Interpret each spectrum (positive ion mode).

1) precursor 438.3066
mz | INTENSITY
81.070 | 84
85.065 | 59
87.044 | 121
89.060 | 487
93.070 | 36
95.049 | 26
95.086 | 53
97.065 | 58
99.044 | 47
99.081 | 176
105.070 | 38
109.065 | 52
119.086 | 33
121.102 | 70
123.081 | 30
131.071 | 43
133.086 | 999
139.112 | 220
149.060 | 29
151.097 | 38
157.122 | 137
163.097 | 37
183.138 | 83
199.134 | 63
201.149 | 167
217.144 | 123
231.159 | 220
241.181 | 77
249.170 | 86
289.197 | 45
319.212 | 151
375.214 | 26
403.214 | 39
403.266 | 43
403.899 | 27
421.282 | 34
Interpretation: Likely formula C21H40O8 ([M+NH4]+, ion C21H44NO8+). RT = 8.4 min.
Peaks: 319.212 = C16H31O6+; 249.170 = C12H25O5+; 231.159 = C12H23O4+; 217.144 = C11H21O4+; 201.149 = C11H21O3+; 199.134 = C11H19O3+; 183.138 = C11H19O2+; 157.122 = C9H17O2+; 139.112 = C9H15O+; 133.086 = C6H13O3+; 131.071 = C6H11O3+; 121.102 = C9H13+; 109.065 = C7H9O+; 99.081 = C6H11O+; 99.044 = C5H7O2+; 97.065 = C6H9O+; 95.086 = C7H11+; 89.060 = C4H9O2+; 87.044 = C4H7O2+; 85.065 = C5H9O+; 81.070 = C6H9+

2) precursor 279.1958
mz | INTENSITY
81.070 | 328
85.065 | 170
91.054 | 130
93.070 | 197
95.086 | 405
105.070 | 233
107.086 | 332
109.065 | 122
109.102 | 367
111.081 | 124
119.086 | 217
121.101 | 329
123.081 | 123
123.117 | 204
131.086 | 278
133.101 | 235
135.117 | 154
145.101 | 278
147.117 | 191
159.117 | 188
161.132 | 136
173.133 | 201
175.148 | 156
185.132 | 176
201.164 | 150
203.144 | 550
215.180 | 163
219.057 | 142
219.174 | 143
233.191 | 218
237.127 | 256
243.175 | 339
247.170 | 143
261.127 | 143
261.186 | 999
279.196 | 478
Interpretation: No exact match. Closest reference: 5-hydroxyculmorin, CC1(C)C(O)CCC2(C)C3C(O)CC2(C)C(O)C31 ([M+H-H2O]+ 237.1849), shifted by +42.0106 (+C2H2O). Ion formula C17H27O3+. Probably an acetyl group added; the site is not known. The formula is firmer than the structure. RT = 9.8 min.
Peaks: 279.196 = C17H27O3+ precursor; 261.186 = C17H25O2+; 243.175 = C17H23O+; 233.191 = C16H25O+; 219.174 = C15H23O+; 203.144 = C14H19O+; 201.164 = C15H21+; 175.148 = C13H19+; 173.133 = C13H17+; 161.132 = C12H17+; 159.117 = C12H15+; 147.117 = C11H15+; 145.101 = C11H13+; 135.117 = C10H15+; 133.101 = C10H13+; 131.086 = C10H11+; 123.117 = C9H15+; 123.081 = C8H11O+; 121.101 = C9H13+; 119.086 = C9H11+; 111.081 = C7H11O+; 109.102 = C8H13+; 109.065 = C7H9O+; 107.086 = C8H11+; 105.070 = C8H9+; 95.086 = C7H11+; 93.070 = C7H9+; 91.054 = C7H7+; 85.065 = C5H9O+; 81.070 = C6H9+

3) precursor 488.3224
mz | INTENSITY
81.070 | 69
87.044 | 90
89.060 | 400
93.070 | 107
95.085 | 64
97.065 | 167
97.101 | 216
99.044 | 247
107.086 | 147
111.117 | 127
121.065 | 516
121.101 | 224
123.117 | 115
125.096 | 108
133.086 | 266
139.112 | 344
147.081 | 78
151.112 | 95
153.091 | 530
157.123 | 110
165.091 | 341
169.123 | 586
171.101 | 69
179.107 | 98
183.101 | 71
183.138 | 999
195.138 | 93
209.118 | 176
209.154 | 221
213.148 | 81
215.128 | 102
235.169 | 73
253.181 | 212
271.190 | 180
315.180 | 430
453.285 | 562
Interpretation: Likely formula C25H42O8 ([M+NH4]+, ion C25H46NO8+). RT = 9.0 min.
Peaks: 453.285 = C25H41O7+; 315.180 = C16H27O6+; 271.190 = C15H27O4+; 253.181 = C15H25O3+; 235.169 = C15H23O2+; 215.128 = C11H19O4+; 213.148 = C12H21O3+; 209.154 = C13H21O2+; 209.118 = C12H17O3+; 195.138 = C12H19O2+; 183.138 = C11H19O2+; 183.101 = C10H15O3+; 179.107 = C11H15O2+; 171.101 = C9H15O3+; 169.123 = C10H17O2+; 165.091 = C10H13O2+; 157.123 = C9H17O2+; 153.091 = C9H13O2+; 151.112 = C10H15O+; 147.081 = C10H11O+; 139.112 = C9H15O+; 133.086 = C6H13O3+; 125.096 = C8H13O+; 123.117 = C9H15+; 121.101 = C9H13+; 121.065 = C8H9O+; 111.117 = C8H15+; 107.086 = C8H11+; 99.044 = C5H7O2+; 97.101 = C7H13+; 97.065 = C6H9O+; 95.085 = C7H11+; 93.070 = C7H9+; 89.060 = C4H9O2+; 87.044 = C4H7O2+; 81.070 = C6H9+

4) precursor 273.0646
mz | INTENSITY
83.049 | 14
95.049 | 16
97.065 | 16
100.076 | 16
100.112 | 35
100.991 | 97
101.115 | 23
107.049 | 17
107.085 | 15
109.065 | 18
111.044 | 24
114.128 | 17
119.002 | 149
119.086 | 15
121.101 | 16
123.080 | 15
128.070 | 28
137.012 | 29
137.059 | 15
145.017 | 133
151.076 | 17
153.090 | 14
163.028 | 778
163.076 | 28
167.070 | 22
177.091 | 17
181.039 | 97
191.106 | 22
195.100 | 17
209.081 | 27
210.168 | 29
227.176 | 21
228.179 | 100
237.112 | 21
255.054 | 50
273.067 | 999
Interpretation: Unassigned. RT = 3.6 min

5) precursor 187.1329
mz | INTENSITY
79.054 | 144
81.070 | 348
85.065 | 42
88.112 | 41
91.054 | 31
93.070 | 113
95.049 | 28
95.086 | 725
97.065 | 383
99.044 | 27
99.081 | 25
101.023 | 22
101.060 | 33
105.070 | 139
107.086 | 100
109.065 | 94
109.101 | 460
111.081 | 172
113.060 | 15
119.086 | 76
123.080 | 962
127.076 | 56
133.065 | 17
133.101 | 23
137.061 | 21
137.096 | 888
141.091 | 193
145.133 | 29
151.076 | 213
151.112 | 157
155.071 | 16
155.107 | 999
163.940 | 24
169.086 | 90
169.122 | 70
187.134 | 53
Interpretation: Composition C10H19O3+; not identified further. RT = 4.1 min.
Peaks: 187.134 = C10H19O3+ precursor; 169.122 = C10H17O2+; 155.107 = C9H15O2+; 151.112 = C10H15O+; 141.091 = C8H13O2+; 137.096 = C9H13O+; 127.076 = C7H11O2+; 123.080 = C8H11O+; 119.086 = C9H11+; 111.081 = C7H11O+; 109.101 = C8H13+; 109.065 = C7H9O+; 107.086 = C8H11+; 105.070 = C8H9+; 97.065 = C6H9O+; 95.086 = C7H11+; 93.070 = C7H9+; 85.065 = C5H9O+; 81.070 = C6H9+; 79.054 = C6H7+

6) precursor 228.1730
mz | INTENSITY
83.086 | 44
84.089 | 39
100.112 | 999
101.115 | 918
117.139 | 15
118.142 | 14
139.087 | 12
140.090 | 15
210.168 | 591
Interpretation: No annotation. RT = 3.0 min

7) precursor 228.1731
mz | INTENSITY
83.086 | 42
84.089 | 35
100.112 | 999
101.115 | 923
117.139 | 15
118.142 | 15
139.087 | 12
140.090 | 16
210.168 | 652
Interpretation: No confident match or formula. RT = 3.1 min

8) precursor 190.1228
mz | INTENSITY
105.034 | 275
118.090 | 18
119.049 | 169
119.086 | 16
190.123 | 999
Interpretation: Composition C12H16NO+; not identified further. RT = 8.0 min.
Peaks: 190.123 = C12H16NO+ precursor; 119.086 = C9H11+; 119.049 = C8H7O+; 105.034 = C7H5O+

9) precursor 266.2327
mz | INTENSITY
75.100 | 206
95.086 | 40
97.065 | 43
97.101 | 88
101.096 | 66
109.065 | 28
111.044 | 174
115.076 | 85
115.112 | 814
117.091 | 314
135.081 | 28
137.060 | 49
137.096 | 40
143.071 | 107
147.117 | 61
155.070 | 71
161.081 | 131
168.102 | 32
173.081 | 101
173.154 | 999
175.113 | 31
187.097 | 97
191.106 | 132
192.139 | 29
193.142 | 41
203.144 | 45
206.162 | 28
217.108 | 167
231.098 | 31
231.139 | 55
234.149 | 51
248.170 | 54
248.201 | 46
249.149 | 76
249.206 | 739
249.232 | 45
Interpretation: Likely formula C13H28O4 ([M+NH4]+, ion C13H32NO4+). Likely class: Organooxygen compounds. RT = 8.3 min.
Peaks: 249.206 = C13H29O4+; 173.154 = C10H21O2+; 117.091 = C6H13O2+; 115.112 = C7H15O+; 115.076 = C6H11O2+; 101.096 = C6H13O+; 97.101 = C7H13+; 97.065 = C6H9O+; 95.086 = C7H11+

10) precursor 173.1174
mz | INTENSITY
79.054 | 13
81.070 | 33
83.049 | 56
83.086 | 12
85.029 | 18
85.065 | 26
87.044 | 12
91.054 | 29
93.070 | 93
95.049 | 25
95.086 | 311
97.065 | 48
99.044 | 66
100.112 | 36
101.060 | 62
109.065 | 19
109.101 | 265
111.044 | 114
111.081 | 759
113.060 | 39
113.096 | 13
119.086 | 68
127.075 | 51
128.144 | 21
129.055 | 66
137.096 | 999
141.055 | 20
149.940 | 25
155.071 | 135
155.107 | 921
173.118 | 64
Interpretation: Likely formula C9H16O3 ([M+H]+, ion C9H17O3+). RT = 3.8 min.
Peaks: 173.118 = C9H17O3+ precursor; 155.107 = C9H15O2+; 137.096 = C9H13O+; 129.055 = C6H9O3+; 127.075 = C7H11O2+; 119.086 = C9H11+; 111.081 = C7H11O+; 111.044 = C6H7O2+; 109.101 = C8H13+; 101.060 = C5H9O2+; 99.044 = C5H7O2+; 97.065 = C6H9O+; 95.086 = C7H11+; 93.070 = C7H9+; 83.049 = C5H7O+

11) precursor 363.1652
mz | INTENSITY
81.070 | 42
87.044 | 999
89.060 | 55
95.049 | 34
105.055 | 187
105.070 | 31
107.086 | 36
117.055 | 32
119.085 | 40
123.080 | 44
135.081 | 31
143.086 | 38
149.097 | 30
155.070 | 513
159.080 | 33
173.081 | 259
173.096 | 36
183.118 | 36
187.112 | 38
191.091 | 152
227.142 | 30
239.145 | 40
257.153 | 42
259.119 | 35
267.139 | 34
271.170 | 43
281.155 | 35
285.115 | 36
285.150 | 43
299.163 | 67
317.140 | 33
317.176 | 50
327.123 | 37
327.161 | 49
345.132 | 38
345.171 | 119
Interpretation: Likely formula C16H26O9 ([M+H]+, ion C16H27O9+). Likely class: Carboxylic acids and derivatives. RT = 6.3 min.
Candidates for C16H26O9 [M+H]+, with the chance of each: CC(O)CC(=O)OC(C)CC(=O)OC(C)CC(=O)OC(C)CC(=O)O, p=0.50; something else, p=0.50
Peaks: 191.091 = C8H15O5+; 173.081 = C8H13O4+; 155.070 = C8H11O3+; 123.080 = C8H11O+; 105.055 = C4H9O3+; 89.060 = C4H9O2+; 87.044 = C4H7O2+; 81.070 = C6H9+

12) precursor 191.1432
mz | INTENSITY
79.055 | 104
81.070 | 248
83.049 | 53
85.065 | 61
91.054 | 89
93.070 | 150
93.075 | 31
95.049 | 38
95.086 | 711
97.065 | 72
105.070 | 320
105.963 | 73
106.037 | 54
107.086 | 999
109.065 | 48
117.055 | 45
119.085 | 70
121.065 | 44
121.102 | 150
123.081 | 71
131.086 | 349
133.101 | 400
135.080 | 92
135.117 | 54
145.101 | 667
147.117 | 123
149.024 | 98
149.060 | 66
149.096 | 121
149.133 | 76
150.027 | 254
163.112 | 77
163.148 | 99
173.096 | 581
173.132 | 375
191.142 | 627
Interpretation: Composition C13H19O+; not identified further. RT = 9.1 min.
Peaks: 191.142 = C13H19O+ precursor; 173.132 = C13H17+; 163.148 = C12H19+; 163.112 = C11H15O+; 149.133 = C11H17+; 149.096 = C10H13O+; 147.117 = C11H15+; 145.101 = C11H13+; 135.117 = C10H15+; 135.080 = C9H11O+; 133.101 = C10H13+; 131.086 = C10H11+; 123.081 = C8H11O+; 121.102 = C9H13+; 121.065 = C8H9O+; 119.085 = C9H11+; 109.065 = C7H9O+; 107.086 = C8H11+; 105.070 = C8H9+; 97.065 = C6H9O+; 95.086 = C7H11+; 93.070 = C7H9+; 91.054 = C7H7+; 85.065 = C5H9O+; 83.049 = C5H7O+; 81.070 = C6H9+; 79.055 = C6H7+

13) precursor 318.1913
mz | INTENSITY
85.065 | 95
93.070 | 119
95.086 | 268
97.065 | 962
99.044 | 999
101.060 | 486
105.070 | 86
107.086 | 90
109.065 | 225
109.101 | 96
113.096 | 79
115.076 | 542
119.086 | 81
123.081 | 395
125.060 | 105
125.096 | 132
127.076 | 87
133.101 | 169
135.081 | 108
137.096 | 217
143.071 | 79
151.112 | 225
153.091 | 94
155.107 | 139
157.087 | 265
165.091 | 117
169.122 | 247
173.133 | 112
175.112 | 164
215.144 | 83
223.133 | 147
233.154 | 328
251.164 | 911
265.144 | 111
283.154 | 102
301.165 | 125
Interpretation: Tentative composition C15H28NO6+. RT = 6.4 min.
Peaks: 301.165 = C15H25O6+; 283.154 = C15H23O5+; 265.144 = C15H21O4+; 223.133 = C13H19O3+; 175.112 = C12H15O+; 173.133 = C13H17+; 169.122 = C10H17O2+; 165.091 = C10H13O2+; 157.087 = C8H13O3+; 155.107 = C9H15O2+; 153.091 = C9H13O2+; 151.112 = C10H15O+; 143.071 = C7H11O3+; 137.096 = C9H13O+; 135.081 = C9H11O+; 133.101 = C10H13+; 127.076 = C7H11O2+; 125.096 = C8H13O+; 125.060 = C7H9O2+; 123.081 = C8H11O+; 119.086 = C9H11+; 115.076 = C6H11O2+; 113.096 = C7H13O+; 109.101 = C8H13+; 109.065 = C7H9O+; 107.086 = C8H11+; 105.070 = C8H9+; 101.060 = C5H9O2+; 99.044 = C5H7O2+; 97.065 = C6H9O+; 95.086 = C7H11+; 93.070 = C7H9+; 85.065 = C5H9O+

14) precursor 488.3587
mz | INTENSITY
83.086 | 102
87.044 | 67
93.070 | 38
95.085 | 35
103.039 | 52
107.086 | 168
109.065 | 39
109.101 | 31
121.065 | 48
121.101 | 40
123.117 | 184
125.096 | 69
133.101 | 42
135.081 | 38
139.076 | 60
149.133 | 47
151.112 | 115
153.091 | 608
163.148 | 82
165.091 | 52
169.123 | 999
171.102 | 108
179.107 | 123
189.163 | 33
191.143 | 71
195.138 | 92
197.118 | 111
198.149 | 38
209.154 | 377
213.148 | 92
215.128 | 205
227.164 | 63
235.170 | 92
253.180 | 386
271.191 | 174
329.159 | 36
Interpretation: Likely formula C26H46O7 ([M+NH4]+, ion C26H50NO7+). RT = 9.4 min.
Peaks: 271.191 = C15H27O4+; 253.180 = C15H25O3+; 235.170 = C15H23O2+; 227.164 = C13H23O3+; 215.128 = C11H19O4+; 213.148 = C12H21O3+; 209.154 = C13H21O2+; 197.118 = C11H17O3+; 195.138 = C12H19O2+; 191.143 = C13H19O+; 179.107 = C11H15O2+; 171.102 = C9H15O3+; 169.123 = C10H17O2+; 165.091 = C10H13O2+; 163.148 = C12H19+; 153.091 = C9H13O2+; 151.112 = C10H15O+; 149.133 = C11H17+; 139.076 = C8H11O2+; 133.101 = C10H13+; 125.096 = C8H13O+; 123.117 = C9H15+; 121.101 = C9H13+; 121.065 = C8H9O+; 107.086 = C8H11+; 103.039 = C4H7O3+; 87.044 = C4H7O2+; 83.086 = C6H11+

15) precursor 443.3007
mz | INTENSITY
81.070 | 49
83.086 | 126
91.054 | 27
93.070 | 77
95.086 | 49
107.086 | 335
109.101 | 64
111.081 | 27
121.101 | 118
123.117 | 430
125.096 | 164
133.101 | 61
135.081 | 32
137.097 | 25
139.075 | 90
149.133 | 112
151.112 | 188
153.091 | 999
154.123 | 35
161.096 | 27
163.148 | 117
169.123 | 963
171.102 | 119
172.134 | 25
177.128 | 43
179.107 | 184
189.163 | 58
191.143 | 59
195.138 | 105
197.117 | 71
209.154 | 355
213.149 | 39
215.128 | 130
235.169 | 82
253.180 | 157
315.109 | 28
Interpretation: Likely formula C24H42O7 ([M+H]+, ion C24H43O7+). RT = 9.4 min.
Peaks: 253.180 = C15H25O3+; 235.169 = C15H23O2+; 215.128 = C11H19O4+; 209.154 = C13H21O2+; 197.117 = C11H17O3+; 195.138 = C12H19O2+; 191.143 = C13H19O+; 189.163 = C14H21+; 179.107 = C11H15O2+; 177.128 = C12H17O+; 171.102 = C9H15O3+; 169.123 = C10H17O2+; 163.148 = C12H19+; 153.091 = C9H13O2+; 151.112 = C10H15O+; 149.133 = C11H17+; 139.075 = C8H11O2+; 133.101 = C10H13+; 125.096 = C8H13O+; 123.117 = C9H15+; 121.101 = C9H13+; 109.101 = C8H13+; 107.086 = C8H11+; 95.086 = C7H11+; 93.070 = C7H9+; 83.086 = C6H11+; 81.070 = C6H9+

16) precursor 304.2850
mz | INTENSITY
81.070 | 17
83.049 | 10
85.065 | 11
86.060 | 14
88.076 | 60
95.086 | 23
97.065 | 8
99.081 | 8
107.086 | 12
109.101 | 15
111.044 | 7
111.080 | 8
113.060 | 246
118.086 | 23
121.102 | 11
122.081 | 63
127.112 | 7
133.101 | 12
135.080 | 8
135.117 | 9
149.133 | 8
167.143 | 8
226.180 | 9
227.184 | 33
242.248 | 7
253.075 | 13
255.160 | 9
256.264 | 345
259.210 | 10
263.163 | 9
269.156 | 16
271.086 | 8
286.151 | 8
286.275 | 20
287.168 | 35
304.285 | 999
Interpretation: Composition C17H38NO3+; not identified further. Likely class: Organonitrogen compounds. RT = 9.2 min.
Peaks: 304.285 = C17H38NO3+ precursor; 286.275 = C17H36NO2+; 256.264 = C16H34NO+; 122.081 = C4H12NO3+; 118.086 = C5H12NO2+; 113.060 = C6H9O2+; 109.101 = C8H13+; 95.086 = C7H11+; 88.076 = C4H10NO+; 81.070 = C6H9+

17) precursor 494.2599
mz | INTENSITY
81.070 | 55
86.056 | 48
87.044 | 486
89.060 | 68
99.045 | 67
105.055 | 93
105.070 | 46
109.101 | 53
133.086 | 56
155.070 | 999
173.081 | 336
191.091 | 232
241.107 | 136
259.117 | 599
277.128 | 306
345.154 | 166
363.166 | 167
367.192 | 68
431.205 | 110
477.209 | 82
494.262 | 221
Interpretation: Likely formula C22H36O11 ([M+NH4]+, ion C22H40NO11+). Likely class: Carboxylic acids and derivatives. RT = 7.4 min.
Candidates for C22H36O11 [M+NH4]+, with the chance of each: CCOC(=O)CC(C)OC(=O)CC(C)OC(=O)CC(C)OC(=O)CC(C)OC(=O)CC(C)O (in silico), p=0.13; something else, p=0.87
Peaks: 494.262 = C22H40NO11+ precursor; 363.166 = C16H27O9+; 345.154 = C16H25O8+; 277.128 = C12H21O7+; 259.117 = C12H19O6+; 241.107 = C12H17O5+; 191.091 = C8H15O5+; 173.081 = C8H13O4+; 155.070 = C8H11O3+; 133.086 = C6H13O3+; 109.101 = C8H13+; 105.070 = C8H9+; 105.055 = C4H9O3+; 99.045 = C5H7O2+; 89.060 = C4H9O2+; 87.044 = C4H7O2+; 81.070 = C6H9+

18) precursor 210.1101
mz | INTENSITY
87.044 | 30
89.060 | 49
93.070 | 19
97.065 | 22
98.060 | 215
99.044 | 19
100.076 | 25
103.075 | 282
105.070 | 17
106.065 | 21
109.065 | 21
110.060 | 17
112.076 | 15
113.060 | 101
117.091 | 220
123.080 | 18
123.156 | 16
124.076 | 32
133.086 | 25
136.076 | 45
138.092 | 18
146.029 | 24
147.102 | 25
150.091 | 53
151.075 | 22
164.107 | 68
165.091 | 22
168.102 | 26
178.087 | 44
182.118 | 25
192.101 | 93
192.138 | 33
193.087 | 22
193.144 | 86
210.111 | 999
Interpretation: Composition C9H17NNaO3+; not identified further. Another ion of the same compound would help confirm this. RT = 4.2 min.
Peaks: 210.111 = C9H17NNaO3+ precursor; 168.102 = C9H14NO2+; 151.075 = C9H11O2+; 150.091 = C9H12NO+; 147.102 = C7H15O3+; 138.092 = C8H12NO+; 136.076 = C8H10NO+; 133.086 = C6H13O3+; 124.076 = C7H10NO+; 117.091 = C6H13O2+; 113.060 = C6H9O2+; 112.076 = C6H10NO+; 110.060 = C6H8NO+; 109.065 = C7H9O+; 106.065 = C7H8N+; 105.070 = C8H9+; 103.075 = C5H11O2+; 100.076 = C5H10NO+; 99.044 = C5H7O2+; 98.060 = C5H8NO+; 97.065 = C6H9O+; 93.070 = C7H9+; 89.060 = C4H9O2+; 87.044 = C4H7O2+

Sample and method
Source given for the study: environmental samples
Acquired on: Q Exactive
Sample: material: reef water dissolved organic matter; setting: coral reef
Dataset: Moorea2021 Diel PearlJam Recharge
